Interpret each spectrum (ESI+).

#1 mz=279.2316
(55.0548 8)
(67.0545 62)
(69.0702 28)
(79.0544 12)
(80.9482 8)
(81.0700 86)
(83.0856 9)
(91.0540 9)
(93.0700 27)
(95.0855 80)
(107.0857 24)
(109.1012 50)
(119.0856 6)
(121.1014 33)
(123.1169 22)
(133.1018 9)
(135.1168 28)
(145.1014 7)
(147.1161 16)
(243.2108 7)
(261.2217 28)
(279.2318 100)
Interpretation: Composition C18H31O2+; not identified further. Likely class: Fatty Acyls. Estimated probability 1.00. Eluted at 4.4 min.
Peak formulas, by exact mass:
m/z 55.0548 C4H7+
m/z 67.0545 C5H7+
m/z 69.0702 C5H9+
m/z 79.0544 C6H7+
m/z 81.0700 C6H9+
m/z 83.0856 C6H11+
m/z 91.0540 C7H7+
m/z 93.0700 C7H9+
m/z 95.0855 C7H11+
m/z 107.0857 C8H11+
m/z 109.1012 C8H13+
m/z 119.0856 C9H11+
m/z 121.1014 C9H13+
m/z 123.1169 C9H15+
m/z 133.1018 C10H13+
m/z 135.1168 C10H15+
m/z 145.1014 C11H13+
m/z 147.1161 C11H15+
m/z 243.2108 C18H27+ (loss of 2 H2O)
m/z 261.2217 C18H29O+ (loss of H2O)
m/z 279.2318 C18H31O2+ precursor

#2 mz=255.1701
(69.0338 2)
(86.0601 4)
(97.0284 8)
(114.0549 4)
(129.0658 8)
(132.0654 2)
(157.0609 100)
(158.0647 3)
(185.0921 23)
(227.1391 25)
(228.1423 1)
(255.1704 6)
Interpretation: Likely formula C13H22N2O3 ([M+H]+, ion C13H23N2O3+). Likely class: Diazines. Estimated probability 0.97. Eluted at 4.4 min.
Candidates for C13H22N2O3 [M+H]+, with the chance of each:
1,5-diethyl-5-pentan-2-yl-1,3-diazinane-2,4,6-trione, CCCC(C)C1(CC)C(=O)NC(=O)N(CC)C1=O 13%
5,5-diethyl-1-pentan-3-yl-1,3-diazinane-2,4,6-trione, CCC(CC)N1C(=O)NC(=O)C(CC)(CC)C1=O 4%
not listed 83%
Peak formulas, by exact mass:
m/z 97.0284 C5H5O2+
m/z 114.0549 C5H8NO2+
m/z 129.0658 C5H9N2O2+
m/z 157.0609 C6H9N2O3+ (loss of C7H14)
m/z 185.0921 C8H13N2O3+ (loss of C5H10)
m/z 227.1391 C11H19N2O3+ (loss of C2H4)
m/z 255.1704 C13H23N2O3+ precursor

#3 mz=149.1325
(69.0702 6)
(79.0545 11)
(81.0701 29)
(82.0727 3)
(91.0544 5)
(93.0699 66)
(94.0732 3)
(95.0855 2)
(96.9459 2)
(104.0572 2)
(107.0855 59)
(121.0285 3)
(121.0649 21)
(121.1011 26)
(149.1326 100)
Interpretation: Composition C11H17+; not identified further. Estimated probability 1.00. Eluted at 4.4 min.
Peak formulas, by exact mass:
m/z 69.0702 C5H9+ (loss of C6H8)
m/z 79.0545 C6H7+ (loss of C5H10)
m/z 81.0701 C6H9+ (loss of C5H8)
m/z 91.0544 C7H7+ (loss of C4H10)
m/z 93.0699 C7H9+ (loss of C4H8)
m/z 107.0855 C8H11+ (loss of C3H6)
m/z 121.1011 C9H13+ (loss of C2H4)
m/z 149.1326 C11H17+ precursor

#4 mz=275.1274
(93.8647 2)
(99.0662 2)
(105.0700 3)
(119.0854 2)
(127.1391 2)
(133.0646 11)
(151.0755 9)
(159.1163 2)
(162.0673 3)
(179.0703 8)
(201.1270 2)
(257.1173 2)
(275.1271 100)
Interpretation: Composition C16H19O4+; not identified further. Estimated probability 0.99. Eluted at 4.4 min.
Peak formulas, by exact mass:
m/z 105.0700 C8H9+
m/z 119.0854 C9H11+
m/z 133.0646 C9H9O+
m/z 151.0755 C9H11O2+
m/z 159.1163 C12H15+
m/z 162.0673 C10H10O2+•
m/z 179.0703 C10H11O3+ (loss of C6H8O)
m/z 201.1270 C14H17O+ (loss of C2H2O3)
m/z 257.1173 C16H17O3+ (loss of H2O)
m/z 275.1271 C16H19O4+ precursor

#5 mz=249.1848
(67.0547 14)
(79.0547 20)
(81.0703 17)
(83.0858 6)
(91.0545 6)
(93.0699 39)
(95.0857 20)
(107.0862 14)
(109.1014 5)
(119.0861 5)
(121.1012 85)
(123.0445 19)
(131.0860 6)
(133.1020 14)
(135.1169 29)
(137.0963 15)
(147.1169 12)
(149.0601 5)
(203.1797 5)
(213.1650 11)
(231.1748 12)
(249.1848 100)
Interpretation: Composition C16H25O2+; not identified further. Estimated probability 1.00. Eluted at 4.4 min.
Peak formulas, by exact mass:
m/z 67.0547 C5H7+
m/z 79.0547 C6H7+
m/z 81.0703 C6H9+
m/z 83.0858 C6H11+
m/z 91.0545 C7H7+
m/z 93.0699 C7H9+
m/z 95.0857 C7H11+
m/z 107.0862 C8H11+
m/z 109.1014 C8H13+
m/z 119.0861 C9H11+
m/z 121.1012 C9H13+
m/z 123.0445 C7H7O2+
m/z 131.0860 C10H11+
m/z 133.1020 C10H13+
m/z 135.1169 C10H15+
m/z 137.0963 C9H13O+
m/z 147.1169 C11H15+
m/z 149.0601 C9H9O2+
m/z 203.1797 C15H23+ (loss of CH2O2)
m/z 231.1748 C16H23O+ (loss of H2O)
m/z 249.1848 C16H25O2+ precursor

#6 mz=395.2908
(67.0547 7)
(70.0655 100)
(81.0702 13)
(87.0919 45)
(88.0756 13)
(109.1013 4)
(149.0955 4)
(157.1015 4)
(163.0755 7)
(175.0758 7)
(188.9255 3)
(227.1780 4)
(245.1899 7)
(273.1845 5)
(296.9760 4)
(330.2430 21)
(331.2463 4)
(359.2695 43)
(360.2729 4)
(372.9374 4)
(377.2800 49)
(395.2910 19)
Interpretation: Likely formula C22H38N2O4 ([M+H]+, ion C22H39N2O4+). Estimated probability 0.82. Eluted at 4.5 min.
Peak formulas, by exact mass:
m/z 67.0547 C5H7+
m/z 70.0655 C4H8N+
m/z 81.0702 C6H9+
m/z 87.0919 C4H11N2+
m/z 88.0756 C4H10NO+
m/z 157.1015 C12H13+
m/z 163.0755 C10H11O2+
m/z 175.0758 C11H11O2+
m/z 245.1899 C17H25O+
m/z 330.2430 C21H32NO2+ (loss of CH7NO2)
m/z 359.2695 C22H35N2O2+ (loss of 2 H2O)
m/z 377.2800 C22H37N2O3+ (loss of H2O)
m/z 395.2910 C22H39N2O4+ precursor

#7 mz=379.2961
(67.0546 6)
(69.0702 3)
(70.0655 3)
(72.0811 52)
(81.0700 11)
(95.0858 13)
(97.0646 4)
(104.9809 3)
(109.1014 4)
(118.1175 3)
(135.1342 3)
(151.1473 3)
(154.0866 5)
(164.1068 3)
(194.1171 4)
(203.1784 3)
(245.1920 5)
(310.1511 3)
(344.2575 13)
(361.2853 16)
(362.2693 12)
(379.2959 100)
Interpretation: Likely formula C22H38N2O3 ([M+H]+, ion C22H39N2O3+). Estimated probability 0.80. Eluted at 4.5 min.
Peak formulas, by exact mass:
m/z 67.0546 C5H7+
m/z 69.0702 C5H9+
m/z 70.0655 C4H8N+
m/z 72.0811 C4H10N+
m/z 81.0700 C6H9+
m/z 95.0858 C7H11+
m/z 97.0646 C6H9O+
m/z 109.1014 C8H13+
m/z 151.1473 C11H19+
m/z 154.0866 C8H12NO2+
m/z 164.1068 C10H14NO+
m/z 194.1171 C11H16NO2+
m/z 344.2575 C22H34NO2+ (loss of H2O + NH3)
m/z 361.2853 C22H37N2O2+ (loss of H2O)
m/z 362.2693 C22H36NO3+ (loss of NH3)
m/z 379.2959 C22H39N2O3+ precursor

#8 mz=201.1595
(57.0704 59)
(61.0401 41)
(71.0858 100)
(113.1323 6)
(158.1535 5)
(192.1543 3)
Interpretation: Likely formula C10H20N2O2 ([M+H]+, ion C10H21N2O2+). Estimated probability 0.89. Eluted at 4.5 min.
Peak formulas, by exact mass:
m/z 57.0704 C4H9+
m/z 71.0858 C5H11+
m/z 113.1323 C8H17+ (loss of C2H4N2O2)
m/z 158.1535 C9H20NO+ (loss of HNCO)

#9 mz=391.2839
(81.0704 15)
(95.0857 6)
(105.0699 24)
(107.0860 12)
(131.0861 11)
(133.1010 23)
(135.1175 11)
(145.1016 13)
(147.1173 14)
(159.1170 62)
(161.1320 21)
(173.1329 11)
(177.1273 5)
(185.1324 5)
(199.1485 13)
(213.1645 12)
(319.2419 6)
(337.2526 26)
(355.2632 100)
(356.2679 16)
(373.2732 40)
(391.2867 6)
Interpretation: Likely formula C24H38O4 ([M+H]+, ion C24H39O4+). Likely class: Steroids and steroid derivatives. Estimated probability 0.81. Eluted at 4.7 min.
Candidates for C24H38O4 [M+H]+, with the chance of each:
CC(CCC(=O)O)C1CCC2C3CC(=O)C4CC(O)CCC4(C)C3CCC12C 9%
3beta,7beta-Dihydroxychol-5-en-24-oic Acid, CC(CCC(=O)O)C1CCC2C3C(O)C=C4CC(O)CCC4(C)C3CCC12C 5%
not listed 86%
Peak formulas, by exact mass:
m/z 81.0704 C6H9+
m/z 95.0857 C7H11+
m/z 105.0699 C8H9+
m/z 107.0860 C8H11+
m/z 131.0861 C10H11+
m/z 133.1010 C10H13+
m/z 135.1175 C10H15+
m/z 145.1016 C11H13+
m/z 147.1173 C11H15+
m/z 159.1170 C12H15+
m/z 161.1320 C12H17+
m/z 173.1329 C13H17+
m/z 177.1273 C12H17O+
m/z 185.1324 C14H17+
m/z 199.1485 C15H19+
m/z 213.1645 C16H21+
m/z 319.2419 C24H31+ (loss of H8O4)
m/z 337.2526 C24H33O+ (loss of 3 H2O)
m/z 355.2632 C24H35O2+ (loss of 2 H2O)
m/z 373.2732 C24H37O3+ (loss of H2O)
m/z 391.2867 C24H39O4+ precursor

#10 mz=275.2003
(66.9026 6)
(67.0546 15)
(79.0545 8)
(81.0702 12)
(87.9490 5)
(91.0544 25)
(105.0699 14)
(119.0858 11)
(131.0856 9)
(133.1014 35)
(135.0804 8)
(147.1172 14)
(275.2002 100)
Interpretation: Composition C18H27O2+; not identified further. Likely class: Fatty Acyls. Estimated probability 1.00. Eluted at 4.7 min.
Peak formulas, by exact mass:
m/z 67.0546 C5H7+
m/z 79.0545 C6H7+
m/z 81.0702 C6H9+
m/z 91.0544 C7H7+
m/z 105.0699 C8H9+
m/z 119.0858 C9H11+
m/z 131.0856 C10H11+
m/z 133.1014 C10H13+
m/z 135.0804 C9H11O+
m/z 147.1172 C11H15+
m/z 275.2002 C18H27O2+ precursor

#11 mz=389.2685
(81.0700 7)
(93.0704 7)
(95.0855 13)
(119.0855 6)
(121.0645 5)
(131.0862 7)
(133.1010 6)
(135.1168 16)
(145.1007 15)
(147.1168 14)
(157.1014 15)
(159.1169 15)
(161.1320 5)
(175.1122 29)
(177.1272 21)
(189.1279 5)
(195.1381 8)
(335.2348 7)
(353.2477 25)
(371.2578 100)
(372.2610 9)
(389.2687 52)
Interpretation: Composition C24H37O4+; not identified further. Likely class: Steroids and steroid derivatives. Estimated probability 1.00. Eluted at 4.9 min.
Candidates, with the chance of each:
CC(CCC(=O)O)C1CCC2C3C(=O)C(O)C4CC(O)CCC4(C)C3CCC12C as [M+H-H2O]+ 30%
9(11),(5beta)-Cholenic acid-3alpha-ol-12-one, CC(CCC(=O)O)C1CCC2C3CCC4CC(O)CCC4(C)C3=CC(=O)C12C as [M+H]+ 7%
3beta-Hydroxy-11-oxo-5beta-chol-8-en-24-oic Acid, CC(CCC(=O)O)C1CCC2C3=C(C(=O)CC21C)C1(C)CCC(O)CC1CC3 as [M+H]+ 5%
3,6-Diketocholanic acid, CC(CCC(=O)O)C1CCC2C3CC(=O)C4CC(=O)CCC4(C)C3CCC12C as [M+H]+ 4%
not listed 54%
Peak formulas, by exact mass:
m/z 81.0700 C6H9+
m/z 93.0704 C7H9+
m/z 95.0855 C7H11+
m/z 119.0855 C9H11+
m/z 121.0645 C8H9O+
m/z 131.0862 C10H11+
m/z 133.1010 C10H13+
m/z 135.1168 C10H15+
m/z 145.1007 C11H13+
m/z 147.1168 C11H15+
m/z 157.1014 C12H13+
m/z 159.1169 C12H15+
m/z 161.1320 C12H17+
m/z 175.1122 C12H15O+
m/z 177.1272 C12H17O+
m/z 189.1279 C13H17O+
m/z 195.1381 C12H19O2+
m/z 353.2477 C24H33O2+ (loss of 2 H2O)
m/z 371.2578 C24H35O3+ (loss of H2O)
m/z 389.2687 C24H37O4+ precursor

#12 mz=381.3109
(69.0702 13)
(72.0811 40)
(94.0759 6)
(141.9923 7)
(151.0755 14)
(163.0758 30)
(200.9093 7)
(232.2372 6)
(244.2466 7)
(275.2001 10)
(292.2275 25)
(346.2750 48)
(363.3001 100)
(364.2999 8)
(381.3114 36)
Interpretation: Likely formula C22H40N2O3 ([M+H]+, ion C22H41N2O3+). Estimated probability 0.92. Eluted at 4.9 min.
Peak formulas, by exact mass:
m/z 69.0702 C5H9+
m/z 72.0811 C4H10N+
m/z 151.0755 C9H11O2+
m/z 163.0758 C10H11O2+
m/z 292.2275 C18H30NO2+ (loss of C4H11NO)
m/z 346.2750 C22H36NO2+ (loss of H2O + NH3)
m/z 363.3001 C22H39N2O2+ (loss of H2O)
m/z 381.3114 C22H41N2O3+ precursor

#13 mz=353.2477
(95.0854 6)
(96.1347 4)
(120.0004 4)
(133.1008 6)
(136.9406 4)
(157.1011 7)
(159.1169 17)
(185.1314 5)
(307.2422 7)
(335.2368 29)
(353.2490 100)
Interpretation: Tentative composition C24H33O2+. Likely class: Steroids and steroid derivatives. Possibly formed in the source. Estimated probability 0.88. Eluted at 4.9 min.
Peak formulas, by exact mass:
m/z 95.0854 C7H11+
m/z 133.1008 C10H13+
m/z 157.1011 C12H13+
m/z 159.1169 C12H15+
m/z 307.2422 C23H31+ (loss of CH2O2)
m/z 335.2368 C24H31O+ (loss of H2O)
m/z 353.2490 C24H33O2+ precursor

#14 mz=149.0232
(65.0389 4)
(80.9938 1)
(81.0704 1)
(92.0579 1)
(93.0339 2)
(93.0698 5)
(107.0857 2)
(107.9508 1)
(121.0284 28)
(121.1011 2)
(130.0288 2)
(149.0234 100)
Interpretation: Composition C8H5O3+; not identified further. Estimated probability 1.00. Eluted at 5.0 min.
Peak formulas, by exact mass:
m/z 65.0389 C5H5+ (loss of C3O3)
m/z 93.0339 C6H5O+ (loss of C2O2)
m/z 121.0284 C7H5O2+ (loss of CO)
m/z 149.0234 C8H5O3+ precursor

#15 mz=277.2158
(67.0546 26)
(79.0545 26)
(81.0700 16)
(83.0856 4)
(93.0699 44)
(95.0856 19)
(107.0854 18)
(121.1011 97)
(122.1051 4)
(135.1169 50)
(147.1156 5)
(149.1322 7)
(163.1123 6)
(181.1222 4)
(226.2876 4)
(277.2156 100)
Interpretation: Composition C18H29O2+; not identified further. Estimated probability 1.00. Eluted at 5.0 min.
Peak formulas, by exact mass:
m/z 67.0546 C5H7+
m/z 79.0545 C6H7+
m/z 81.0700 C6H9+
m/z 83.0856 C6H11+
m/z 93.0699 C7H9+
m/z 95.0856 C7H11+
m/z 107.0854 C8H11+
m/z 121.1011 C9H13+
m/z 135.1169 C10H15+
m/z 149.1322 C11H17+
m/z 163.1123 C11H15O+
m/z 277.2156 C18H29O2+ precursor

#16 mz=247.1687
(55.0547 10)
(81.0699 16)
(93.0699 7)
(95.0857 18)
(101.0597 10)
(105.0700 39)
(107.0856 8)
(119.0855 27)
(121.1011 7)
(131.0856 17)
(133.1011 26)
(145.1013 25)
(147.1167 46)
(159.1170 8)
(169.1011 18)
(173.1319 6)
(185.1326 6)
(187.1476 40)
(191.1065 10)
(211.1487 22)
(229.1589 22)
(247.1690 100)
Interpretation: Composition C16H23O2+; not identified further. Estimated probability 1.00. Eluted at 5.1 min.
Peak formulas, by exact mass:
m/z 55.0547 C4H7+
m/z 81.0699 C6H9+
m/z 93.0699 C7H9+
m/z 95.0857 C7H11+
m/z 101.0597 C5H9O2+
m/z 105.0700 C8H9+
m/z 107.0856 C8H11+
m/z 119.0855 C9H11+
m/z 121.1011 C9H13+
m/z 131.0856 C10H11+
m/z 133.1011 C10H13+
m/z 145.1013 C11H13+
m/z 147.1167 C11H15+
m/z 159.1170 C12H15+ (loss of C4H8O2)
m/z 169.1011 C13H13+ (loss of C3H10O2)
m/z 173.1319 C13H17+ (loss of C3H6O2)
m/z 185.1326 C14H17+ (loss of C2H6O2)
m/z 187.1476 C14H19+ (loss of C2H4O2)
m/z 191.1065 C12H15O2+ (loss of C4H8)
m/z 211.1487 C16H19+ (loss of 2 H2O)
m/z 229.1589 C16H21O+ (loss of H2O)
m/z 247.1690 C16H23O2+ precursor

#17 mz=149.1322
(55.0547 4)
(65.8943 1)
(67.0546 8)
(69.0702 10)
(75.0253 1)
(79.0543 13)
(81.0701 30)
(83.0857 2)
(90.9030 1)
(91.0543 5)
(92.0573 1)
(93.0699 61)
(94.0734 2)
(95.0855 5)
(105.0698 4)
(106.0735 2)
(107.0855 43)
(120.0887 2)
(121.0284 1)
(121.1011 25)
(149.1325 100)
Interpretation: Composition C11H17+; not identified further. Estimated probability 1.00. Eluted at 5.1 min.
Peak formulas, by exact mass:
m/z 55.0547 C4H7+ (loss of C7H10)
m/z 67.0546 C5H7+ (loss of C6H10)
m/z 69.0702 C5H9+ (loss of C6H8)
m/z 79.0543 C6H7+ (loss of C5H10)
m/z 81.0701 C6H9+ (loss of C5H8)
m/z 91.0543 C7H7+ (loss of C4H10)
m/z 93.0699 C7H9+ (loss of C4H8)
m/z 95.0855 C7H11+ (loss of C4H6)
m/z 105.0698 C8H9+ (loss of C3H8)
m/z 107.0855 C8H11+ (loss of C3H6)
m/z 121.1011 C9H13+ (loss of C2H4)
m/z 149.1325 C11H17+ precursor

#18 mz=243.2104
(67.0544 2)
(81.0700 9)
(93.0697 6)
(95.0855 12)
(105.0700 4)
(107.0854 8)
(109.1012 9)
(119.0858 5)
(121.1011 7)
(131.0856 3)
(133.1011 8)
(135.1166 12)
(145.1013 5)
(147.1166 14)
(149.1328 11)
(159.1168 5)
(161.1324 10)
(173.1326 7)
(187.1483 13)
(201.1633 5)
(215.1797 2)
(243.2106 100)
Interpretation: Composition C18H27+; not identified further. Estimated probability 1.00. Eluted at 5.1 min.
Peak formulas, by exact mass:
m/z 67.0544 C5H7+
m/z 81.0700 C6H9+
m/z 93.0697 C7H9+
m/z 95.0855 C7H11+
m/z 105.0700 C8H9+
m/z 107.0854 C8H11+
m/z 109.1012 C8H13+
m/z 119.0858 C9H11+
m/z 121.1011 C9H13+
m/z 131.0856 C10H11+
m/z 133.1011 C10H13+
m/z 135.1166 C10H15+
m/z 145.1013 C11H13+ (loss of C7H14)
m/z 147.1166 C11H15+ (loss of C7H12)
m/z 149.1328 C11H17+ (loss of C7H10)
m/z 159.1168 C12H15+ (loss of C6H12)
m/z 161.1324 C12H17+ (loss of C6H10)
m/z 173.1326 C13H17+ (loss of C5H10)
m/z 187.1483 C14H19+ (loss of C4H8)
m/z 201.1633 C15H21+ (loss of C3H6)
m/z 215.1797 C16H23+ (loss of C2H4)
m/z 243.2106 C18H27+ precursor

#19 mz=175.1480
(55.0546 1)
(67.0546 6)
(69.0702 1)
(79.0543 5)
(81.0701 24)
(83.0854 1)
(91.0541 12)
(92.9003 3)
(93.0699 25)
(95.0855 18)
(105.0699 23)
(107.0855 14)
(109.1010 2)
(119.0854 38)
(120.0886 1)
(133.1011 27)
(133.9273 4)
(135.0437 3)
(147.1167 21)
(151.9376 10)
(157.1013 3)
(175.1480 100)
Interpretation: Composition C13H19+; not identified further. Estimated probability 1.00. Eluted at 5.1 min.
Peak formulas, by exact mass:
m/z 67.0546 C5H7+
m/z 79.0543 C6H7+ (loss of C7H12)
m/z 81.0701 C6H9+ (loss of C7H10)
m/z 91.0541 C7H7+ (loss of C6H12)
m/z 93.0699 C7H9+ (loss of C6H10)
m/z 95.0855 C7H11+ (loss of C6H8)
m/z 105.0699 C8H9+ (loss of C5H10)
m/z 107.0855 C8H11+ (loss of C5H8)
m/z 109.1010 C8H13+ (loss of C5H6)
m/z 119.0854 C9H11+ (loss of C4H8)
m/z 133.1011 C10H13+ (loss of C3H6)
m/z 147.1167 C11H15+ (loss of C2H4)
m/z 175.1480 C13H19+ precursor

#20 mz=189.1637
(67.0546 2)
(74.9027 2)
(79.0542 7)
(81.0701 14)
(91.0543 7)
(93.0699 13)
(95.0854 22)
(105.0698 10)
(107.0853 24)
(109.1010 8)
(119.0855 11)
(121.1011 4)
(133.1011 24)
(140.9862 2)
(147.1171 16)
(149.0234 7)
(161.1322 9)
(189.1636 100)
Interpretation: Composition C14H21+; not identified further. Estimated probability 1.00. Eluted at 5.1 min.
Peak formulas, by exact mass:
m/z 67.0546 C5H7+
m/z 79.0542 C6H7+
m/z 81.0701 C6H9+
m/z 91.0543 C7H7+ (loss of C7H14)
m/z 93.0699 C7H9+ (loss of C7H12)
m/z 95.0854 C7H11+ (loss of C7H10)
m/z 105.0698 C8H9+ (loss of C6H12)
m/z 107.0853 C8H11+ (loss of C6H10)
m/z 109.1010 C8H13+ (loss of C6H8)
m/z 119.0855 C9H11+ (loss of C5H10)
m/z 121.1011 C9H13+ (loss of C5H8)
m/z 133.1011 C10H13+ (loss of C4H8)
m/z 147.1171 C11H15+ (loss of C3H6)
m/z 161.1322 C12H17+ (loss of C2H4)
m/z 189.1636 C14H21+ precursor

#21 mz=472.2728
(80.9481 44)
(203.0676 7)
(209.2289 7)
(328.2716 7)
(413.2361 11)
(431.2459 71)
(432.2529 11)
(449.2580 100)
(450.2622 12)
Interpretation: Unassigned. Eluted at 5.2 min.

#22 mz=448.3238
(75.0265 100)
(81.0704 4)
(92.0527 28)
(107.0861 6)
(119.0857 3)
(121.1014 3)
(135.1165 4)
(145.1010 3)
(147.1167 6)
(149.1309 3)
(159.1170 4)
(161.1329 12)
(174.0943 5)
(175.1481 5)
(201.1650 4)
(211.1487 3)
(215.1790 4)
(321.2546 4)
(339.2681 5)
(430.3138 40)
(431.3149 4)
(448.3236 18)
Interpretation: Tentative composition C27H46NO2S+. Estimated probability 0.84. Eluted at 5.3 min.
Peak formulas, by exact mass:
m/z 75.0265 C3H7S+
m/z 81.0704 C6H9+
m/z 92.0527 C3H10NS+
m/z 107.0861 C8H11+
m/z 147.1167 C11H15+
m/z 161.1329 C12H17+
m/z 174.0943 C8H16NOS+
m/z 175.1481 C13H19+
m/z 339.2681 C24H35O+
m/z 430.3138 C27H44NOS+ (loss of H2O)
m/z 448.3236 C27H46NO2S+ precursor

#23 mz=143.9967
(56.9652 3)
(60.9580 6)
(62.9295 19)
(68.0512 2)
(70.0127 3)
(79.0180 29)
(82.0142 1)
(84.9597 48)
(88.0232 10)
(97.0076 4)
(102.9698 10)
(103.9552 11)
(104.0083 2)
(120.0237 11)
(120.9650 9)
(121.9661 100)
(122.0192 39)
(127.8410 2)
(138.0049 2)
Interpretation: No confident match or formula. Eluted at 5.6 min.

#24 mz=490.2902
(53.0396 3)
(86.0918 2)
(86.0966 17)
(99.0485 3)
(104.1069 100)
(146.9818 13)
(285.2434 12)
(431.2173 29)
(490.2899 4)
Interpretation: Lipid LPC 14:0 (C22H46NO7P, [M+Na]+), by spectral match. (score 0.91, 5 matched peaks). Eluted at 5.6 min.
Peak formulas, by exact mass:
m/z 86.0966 C5H12N+
m/z 104.1069 C5H14NO+
m/z 146.9818 C2H5NaO4P+
m/z 285.2434 C17H33O3+
m/z 431.2173 C19H37NaO7P+ (loss of C3H9N)
m/z 490.2899 C22H46NNaO7P+ precursor

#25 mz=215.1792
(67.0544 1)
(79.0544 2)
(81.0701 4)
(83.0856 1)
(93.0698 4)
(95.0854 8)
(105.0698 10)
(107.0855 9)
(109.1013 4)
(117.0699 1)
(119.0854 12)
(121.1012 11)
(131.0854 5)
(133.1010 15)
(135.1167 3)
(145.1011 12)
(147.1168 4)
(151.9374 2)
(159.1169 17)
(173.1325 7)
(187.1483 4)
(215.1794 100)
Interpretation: Composition C16H23+; not identified further. Estimated probability 1.00. Eluted at 5.7 min.
Peak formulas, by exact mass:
m/z 67.0544 C5H7+
m/z 79.0544 C6H7+
m/z 81.0701 C6H9+
m/z 83.0856 C6H11+
m/z 93.0698 C7H9+
m/z 95.0854 C7H11+
m/z 105.0698 C8H9+
m/z 107.0855 C8H11+
m/z 109.1013 C8H13+
m/z 117.0699 C9H9+ (loss of C7H14)
m/z 119.0854 C9H11+ (loss of C7H12)
m/z 121.1012 C9H13+ (loss of C7H10)
m/z 131.0854 C10H11+ (loss of C6H12)
m/z 133.1010 C10H13+ (loss of C6H10)
m/z 135.1167 C10H15+ (loss of C6H8)
m/z 145.1011 C11H13+ (loss of C5H10)
m/z 147.1168 C11H15+ (loss of C5H8)
m/z 159.1169 C12H15+ (loss of C4H8)
m/z 173.1325 C13H17+ (loss of C3H6)
m/z 187.1483 C14H19+ (loss of C2H4)
m/z 215.1794 C16H23+ precursor

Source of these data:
Organism: Rattus
MS platform: Q Exactive
Preparation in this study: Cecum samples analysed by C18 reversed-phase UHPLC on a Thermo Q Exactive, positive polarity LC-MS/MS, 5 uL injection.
Material: cecum
Method: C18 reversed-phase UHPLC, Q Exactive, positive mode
Project: SEED - Rat Cecum
Accession: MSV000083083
